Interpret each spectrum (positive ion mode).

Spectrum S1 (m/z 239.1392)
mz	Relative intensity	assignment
84.0807	145	C5H10N+
134.0964	1000	C9H12N+
197.1288	167	C10H17N2O2+ loss of C2H2O
239.1384	141	precursor
ID: Likely formula C12H18N2O3 ([M+H]+, ion C12H19N2O3+). (p = 0.99). RT 4.3 min.
Chance of each structure for C12H18N2O3 [M+H]+: CC(=O)NC(CCCCn1cccc1)C(=O)O (in silico) (0.20); other (0.80)

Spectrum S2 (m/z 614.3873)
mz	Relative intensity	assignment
70.0651	225	C4H8N+
72.0807	243	C4H10N+
84.0808	75	C5H10N+
86.0964	1000	C5H12N+
97.0529	51
110.0706	55	C5H8N3+
120.0813	75	C8H10N+
143.1178	249	C7H15N2O+
154.0135	69	C6H4NO4+
157.1335	403	C8H17N2O+
171.1130	233	C8H15N2O2+
185.1284	230	C9H17N2O2+
242.1500	334	C11H20N3O3+
255.8211	61
282.0996	67
313.1861	114
327.2394	85	C16H31N4O3+
355.2318	117	C16H35O8+
412.2552	128	C19H34N5O5+
426.2685	177
471.3360	66
497.3415	103
512.1292	64
525.3404	110
ID: Likely formula C28H51N7O8 ([M+H]+, ion C28H52N7O8+). Likely class: Polypeptides. (p = 0.90). RT 4.3 min.

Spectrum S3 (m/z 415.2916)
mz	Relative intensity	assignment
55.0544	86	C4H7+
72.0807	1000	C4H10N+
86.0963	964	C5H12N+
132.1020	50	C6H14NO2+
141.1024	69	C7H13N2O+
157.1335	496	C8H17N2O+
159.0918	44	C10H11N2+
185.1284	418	C9H17N2O2+
231.1702	477	C11H23N2O3+
284.1966	135	C14H26N3O3+
ID: Likely formula C20H38N4O5 ([M+H]+, ion C20H39N4O5+). Likely class: Polypeptides. (p = 1.00). RT 4.3 min.
Chance of each structure for C20H38N4O5 [M+H]+: CCC(C)C(NC(=O)C(NC(=O)C(NC(=O)C(C)N)C(C)CC)C(C)C)C(=O)O (in silico) (0.07); CCC(C)C(NC(=O)C(C)N)C(=O)NC(C(=O)NC(CC(C)C)C(=O)O)C(C)C (in silico) (0.03); other (0.90)

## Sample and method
Source: Mus musculus
MS platform: Q Exactive
Sample: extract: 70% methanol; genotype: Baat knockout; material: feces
Title: BAAT knockout mouse metabolome
Keywords: Mouse, bile acid, BAAT
